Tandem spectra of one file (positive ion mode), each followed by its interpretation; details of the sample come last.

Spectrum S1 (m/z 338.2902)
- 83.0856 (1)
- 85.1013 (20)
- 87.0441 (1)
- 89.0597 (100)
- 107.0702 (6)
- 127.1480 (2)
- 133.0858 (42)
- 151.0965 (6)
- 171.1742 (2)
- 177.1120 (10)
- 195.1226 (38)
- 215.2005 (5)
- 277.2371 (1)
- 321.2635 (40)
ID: Ion C17H40NO5+, likely [M+NH4]+ of C17H36O5; structure open. Class: Organooxygen compounds. Observed at 10.0 min.
Structure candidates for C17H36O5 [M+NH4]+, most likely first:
2-[2-[2-(2-nonoxyethoxy)ethoxy]ethoxy]ethanol, CCCCCCCCCOCCOCCOCCOCCO: 0.34
2-[2-[2-[2-(7-methyloctoxy)ethoxy]ethoxy]ethoxy]ethanol, CC(C)CCCCCCOCCOCCOCCOCCO: 0.06
other: 0.60

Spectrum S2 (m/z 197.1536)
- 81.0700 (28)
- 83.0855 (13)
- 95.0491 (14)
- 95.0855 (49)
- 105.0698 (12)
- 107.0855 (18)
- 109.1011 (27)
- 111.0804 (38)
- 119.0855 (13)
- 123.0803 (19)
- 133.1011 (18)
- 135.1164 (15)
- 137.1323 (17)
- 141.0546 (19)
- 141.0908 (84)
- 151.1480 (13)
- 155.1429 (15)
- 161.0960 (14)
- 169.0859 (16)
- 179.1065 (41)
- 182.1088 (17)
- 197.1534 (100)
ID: The ion is C12H21O2+. Observed at 10.0 min.

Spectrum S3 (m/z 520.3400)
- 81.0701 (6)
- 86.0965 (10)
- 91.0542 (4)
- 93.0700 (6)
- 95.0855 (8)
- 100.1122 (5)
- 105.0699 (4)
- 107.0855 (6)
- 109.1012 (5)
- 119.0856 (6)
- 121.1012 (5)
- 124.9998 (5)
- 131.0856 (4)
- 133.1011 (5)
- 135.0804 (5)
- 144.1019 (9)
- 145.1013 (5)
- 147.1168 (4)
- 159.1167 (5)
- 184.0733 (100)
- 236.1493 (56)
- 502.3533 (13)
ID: Level 3: LPC 18:2 | C26H50NO7P | [M+H]+. Observed at 10.0 min.

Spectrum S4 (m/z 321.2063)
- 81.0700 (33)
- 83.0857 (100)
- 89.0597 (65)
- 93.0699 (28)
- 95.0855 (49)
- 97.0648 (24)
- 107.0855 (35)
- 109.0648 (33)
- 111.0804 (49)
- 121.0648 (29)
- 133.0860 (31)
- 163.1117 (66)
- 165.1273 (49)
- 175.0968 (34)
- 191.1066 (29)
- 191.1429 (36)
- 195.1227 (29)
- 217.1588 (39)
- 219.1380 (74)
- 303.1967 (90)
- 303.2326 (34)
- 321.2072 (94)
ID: The ion is C19H29O4+. Observed at 10.0 min.

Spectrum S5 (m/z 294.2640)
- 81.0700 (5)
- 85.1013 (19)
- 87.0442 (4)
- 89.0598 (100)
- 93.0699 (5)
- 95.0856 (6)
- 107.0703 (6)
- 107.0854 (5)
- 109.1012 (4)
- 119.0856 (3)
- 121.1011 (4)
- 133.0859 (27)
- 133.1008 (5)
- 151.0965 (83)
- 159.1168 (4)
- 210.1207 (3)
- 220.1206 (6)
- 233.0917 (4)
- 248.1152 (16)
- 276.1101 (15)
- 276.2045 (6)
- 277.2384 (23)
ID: Ion C15H36NO4+, likely [M+NH4]+ of C15H32O4; structure open. Class: Organooxygen compounds. Observed at 10.1 min.
Structure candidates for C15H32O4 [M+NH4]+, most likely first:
2-[2-(2-nonoxyethoxy)ethoxy]ethanol, CCCCCCCCCOCCOCCOCCO: 0.45
2-[2-[2-(7-methyloctoxy)ethoxy]ethoxy]ethanol, CC(C)CCCCCCOCCOCCOCCO: 0.04
other: 0.51

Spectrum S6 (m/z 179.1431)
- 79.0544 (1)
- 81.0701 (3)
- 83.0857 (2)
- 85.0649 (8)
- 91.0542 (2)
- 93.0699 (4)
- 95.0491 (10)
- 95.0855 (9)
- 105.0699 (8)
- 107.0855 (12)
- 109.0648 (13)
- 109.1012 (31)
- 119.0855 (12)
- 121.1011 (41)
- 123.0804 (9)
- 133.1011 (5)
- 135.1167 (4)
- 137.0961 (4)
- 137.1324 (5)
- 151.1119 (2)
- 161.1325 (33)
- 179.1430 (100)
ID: The ion is C12H19O+. Observed at 10.0 min.

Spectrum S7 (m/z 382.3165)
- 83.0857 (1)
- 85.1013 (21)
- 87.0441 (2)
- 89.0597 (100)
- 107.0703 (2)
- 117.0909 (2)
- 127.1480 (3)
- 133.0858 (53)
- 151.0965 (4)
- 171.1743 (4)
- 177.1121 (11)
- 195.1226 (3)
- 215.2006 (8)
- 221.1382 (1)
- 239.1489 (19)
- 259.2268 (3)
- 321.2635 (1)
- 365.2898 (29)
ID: Ion C19H44NO6+, likely [M+NH4]+ of C19H40O6; structure open. Class: Organooxygen compounds. Observed at 10.0 min.
Structure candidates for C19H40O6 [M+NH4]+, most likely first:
3,6,9,12,15-Pentaoxatetracosan-1-ol, CCCCCCCCCOCCOCCOCCOCCOCCO: 0.30
CC(C)CCCCCCOCCOCCOCCOCCOCCO: 0.05
CCCCCC(C)CCOCCOCCOCCOCCOCCO: 0.03
other: 0.62

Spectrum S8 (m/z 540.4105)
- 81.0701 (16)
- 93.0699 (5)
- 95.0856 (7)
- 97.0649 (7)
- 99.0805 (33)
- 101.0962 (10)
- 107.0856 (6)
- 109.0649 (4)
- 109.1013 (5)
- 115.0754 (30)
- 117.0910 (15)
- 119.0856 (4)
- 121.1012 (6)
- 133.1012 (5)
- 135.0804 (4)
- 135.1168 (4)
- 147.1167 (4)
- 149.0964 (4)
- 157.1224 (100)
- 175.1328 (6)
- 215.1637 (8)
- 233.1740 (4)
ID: Ion C27H58NO9+, likely [M+NH4]+ of C27H54O9; structure open. Observed at 10.0 min.
Structure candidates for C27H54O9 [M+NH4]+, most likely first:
C=CCOCC(C)OCC(C)OCC(C)OCC(C)OCC(C)OCC(C)OCC(C)OCC(C)O (in silico): 0.20
other: 0.80

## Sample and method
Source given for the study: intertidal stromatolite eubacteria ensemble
MS platform: Q Exactive
Study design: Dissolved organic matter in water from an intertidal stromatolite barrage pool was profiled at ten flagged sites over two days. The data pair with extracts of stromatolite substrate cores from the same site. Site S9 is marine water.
Sample: site: S3; extract: methanol (100%); material: pool water (dissolved organic matter); setting: stromatolite barrage pool; method: C18 reverse phase, positive ESI, Q Exactive
Study: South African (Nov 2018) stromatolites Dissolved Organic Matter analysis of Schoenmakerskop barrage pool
